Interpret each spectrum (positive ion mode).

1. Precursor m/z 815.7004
86.0981 1
125.0000 4 C2H6O4P+
184.0736 52 C5H15NO4P+
184.7740 1
184.8553 4
184.9692 1
797.6899 10 C47H94N2O5P+ (loss of H2O)
813.1163 8
815.6998 100 precursor
Interpretation: Lipid: SM 42:1;O2 (C47H95N2O6P, [M+H]+). Elutes at 490 s.

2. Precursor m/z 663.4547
327.0780 2
383.1410 5 C22H24O4P+
439.2033 15 C26H32O4P+
495.2668 47 C30H40O4P+
551.3296 46 C34H48O4P+
607.3924 53 C38H56O4P+ (loss of C4H8)
661.3563 1
663.4554 100 precursor
Interpretation: Level 2: Tris(2,4-di-tert-butylphenyl)phosphate | C42H63O4P | [M+H]+ | CC(C)(C)c1ccc(OP(=O)(Oc2ccc(C(C)(C)C)cc2C(C)(C)C)Oc2ccc(C(C)(C)C)cc2C(C)(C)C)c(C(C)(C)C)c1. Elutes at 454 s.

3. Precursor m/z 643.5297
119.0850 1
123.1161 1 C9H15+
133.1013 1 C10H13+
135.1168 1 C10H15+
157.1054 1
185.1273 1
187.1432 1
189.1630 1 C14H21+
203.1791 2 C15H23+
245.2204 1
247.2361 1
259.2403 1
259.2542 1
269.2256 6 C20H29+
287.2366 13 C20H31O+
289.2559 1
339.2892 17 C21H39O3+
342.8154 1
361.2734 5 C23H37O3+
387.2839 1
551.4898 3
559.4716 1
625.5246 6
641.5093 1
643.5303 100 precursor
Interpretation: C41H71O5+; most likely C41H70O5 as [M+H]+. No structure assigned. (p = 0.98). Elutes at 456 s.

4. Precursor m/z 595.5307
239.2364 3
265.2523 3
265.2691 3
313.2738 57 C19H37O3+
339.2888 45 C21H39O3+
370.3530 2
577.5194 100 C37H69O4+ (loss of H2O)
595.5280 44 precursor
Interpretation: Tentative composition C37H71O5+. Elutes at 476 s.

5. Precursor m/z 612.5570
239.2366 3
265.2523 4
313.2745 91 C19H37O3+
339.2900 89 C21H39O3+
575.6913 2
577.5190 100 C37H69O4+ (loss of H2O + NH3)
595.5303 12 C37H71O5+ (loss of NH3)
612.5565 18 precursor
Interpretation: Level 3: DG 16:0_18:1 | C37H70O5 | [M+NH4]+. Elutes at 476 s.

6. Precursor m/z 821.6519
638.5826 11
761.4243 8
762.5771 20 C43H82NNaO6P+ (loss of C3H9N)
763.6167 3
819.0379 1
821.6491 100 precursor
Interpretation: C46H91N2NaO6P+; most likely C46H91N2O6P as [M+Na]+. No structure assigned. (p = 0.96). Elutes at 457 s.

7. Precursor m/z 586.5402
239.2373 3
313.2747 99 C19H37O3+
551.5025 100 C35H67O4+ (loss of H2O + NH3)
569.5126 5 C35H69O5+ (loss of NH3)
586.5397 22 precursor
Interpretation: DG 16:0_16:0, C35H68O5, [M+NH4]+; diacylglycerol by its class-specific fragments. Branching and the place of the chain on the backbone are not determined. Elutes at 474 s.

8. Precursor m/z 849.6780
184.0747 1
575.5021 1
576.5115 1 C33H71NO4P+
666.6169 12
687.6520 1
788.1083 1
790.6118 25 C45H86NNaO6P+ (loss of C3H9N)
791.6367 1
823.6664 1
846.9850 1
849.6847 100 precursor
Interpretation: [M+Na]+ of SM 43:2;O2, C48H95N2O6P. (p = 0.98). Elutes at 480 s.

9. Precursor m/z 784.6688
184.0735 3
252.2684 2
264.2688 24 C18H34N+
282.2785 3
586.5918 13 C40H76NO+
588.6074 3
604.6023 44 C40H78NO2+
622.6122 6 C40H80NO3+
643.5948 8
766.6548 100 C46H88NO7+ (loss of H2O)
784.6639 48 precursor
Interpretation: C46H90NO8+; most likely C46H89NO8 as [M+H]+. No structure assigned. (p = 1.00). Elutes at 475 s.

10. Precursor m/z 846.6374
184.0740 11 C5H15NO4P+
185.0774 1
550.3437 1
661.6198 2 C46H79NO+•
663.5853 2
787.5521 8
787.5860 2 C47H82NO6P+•
787.6713 1
788.6215 6
788.6477 1
788.6754 16
843.9323 1
846.6319 100 precursor
Interpretation: [M+H]+ of PC O-42:7, C50H88NO7P (rule-based lipid annotation). Elutes at 458 s.

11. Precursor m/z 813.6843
86.0984 1
125.0004 3 C2H6O4P+
184.0740 51 C5H15NO4P+
184.8557 2
795.6763 9 C47H92N2O5P+ (loss of H2O)
811.1060 7
813.6863 100 precursor
Interpretation: Level 3: SM 42:2;O2 | C47H93N2O6P | [M+H]+. Elutes at 460 s.

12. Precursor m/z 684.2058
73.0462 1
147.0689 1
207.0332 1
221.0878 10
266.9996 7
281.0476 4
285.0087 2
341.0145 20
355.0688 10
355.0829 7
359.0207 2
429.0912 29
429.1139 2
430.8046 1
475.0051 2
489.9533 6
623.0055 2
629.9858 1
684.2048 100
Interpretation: Not annotated. Elutes at 487 s.

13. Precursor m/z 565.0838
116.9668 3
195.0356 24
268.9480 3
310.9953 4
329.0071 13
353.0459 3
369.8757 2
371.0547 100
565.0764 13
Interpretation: Unknown. Elutes at 456 s.

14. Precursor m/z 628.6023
250.2572 2
252.2669 1
262.2503 9
264.2686 26 C18H34N+
280.2755 1
282.2782 1 C18H36NO+
593.5266 5
598.5718 1
610.5924 12 C42H76NO+ (loss of H2O)
628.6014 100 precursor
Interpretation: Level 3: Cer 18:1;O2/24:2 | C42H79NO3 | [M+H-H2O]+. Elutes at 488 s.

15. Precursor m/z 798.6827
264.2681 24 C18H34N+
600.6053 12 C41H78NO+
602.6216 3
618.6166 38 C41H80NO2+
636.6284 5 C41H82NO3+
780.6703 100 C47H90NO7+ (loss of H2O)
798.6841 62 precursor
Interpretation: C47H92NO8+; most likely C47H91NO8 as [M+H]+. No structure assigned. Class: Sphingolipids. (p = 1.00). Elutes at 490 s.

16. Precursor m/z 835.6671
652.6013 12
776.5937 22 C44H84NNaO6P+ (loss of C3H9N)
833.0147 1
835.6670 100 precursor
Interpretation: [M+Na]+ of SM 42:2;O2, C47H93N2O6P. (p = 0.99). Elutes at 473 s.

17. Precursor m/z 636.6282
252.2644 3
264.2687 41 C18H34N+
282.2835 4
600.6132 16
616.6613 4
618.6192 100 C41H80NO2+ (loss of H2O)
618.6582 10
636.6320 24 precursor
Interpretation: C41H82NO3+; most likely C41H81NO3 as [M+H]+. No structure assigned. (p = 0.99). Elutes at 489 s.

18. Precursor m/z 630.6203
109.1039 3
121.1011 6 C9H13+
123.1162 3
135.1160 5
149.1308 3
163.1525 3
239.2360 5 C16H31O+
247.2435 4
252.2660 6
257.2541 5
262.2543 10 C18H32N+
264.2694 36 C18H34N+
265.2550 13
282.2785 11 C18H36NO+
313.2751 92 C22H35N+•
339.2898 88
577.5198 65
595.3922 4
612.6080 16 C42H78NO+ (loss of H2O)
630.6155 100 precursor
Interpretation: Cer 18:1;O2/24:1, C42H81NO3, [M+H-H2O]+; ceramide by its class-specific fragments. Double-bond positions are not determined. Elutes at 477 s.

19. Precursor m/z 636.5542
313.2739 2
337.2739 25 C21H37O3+
339.2897 27 C21H39O3+
527.4858 2
601.5189 100 C39H69O4+ (loss of H2O + NH3)
619.5312 13 C39H71O5+ (loss of NH3)
636.5560 36 precursor
Interpretation: Head-group and chain ions give diacylglycerol: DG 18:1_18:2, C39H70O5, [M+NH4]+. Double-bond positions are not determined. Elutes at 465 s.

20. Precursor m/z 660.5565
203.1782 4
265.2550 2
269.2260 6 C20H29+
287.2366 11 C20H31O+
337.2744 6 C21H37O3+
339.2891 100 C21H39O3+
361.2727 15 C23H37O3+
625.5191 11 C41H69O4+ (loss of H2O + NH3)
643.5295 30 C41H71O5+ (loss of NH3)
660.5574 69 precursor
Interpretation: DG 18:1_20:4, C41H70O5, [M+NH4]+; diacylglycerol by its class-specific fragments. Elutes at 457 s.

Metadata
Organism listed for the study: Homo sapiens/Rattus norvegicus
Sample: method: QTOF positive mode
Project: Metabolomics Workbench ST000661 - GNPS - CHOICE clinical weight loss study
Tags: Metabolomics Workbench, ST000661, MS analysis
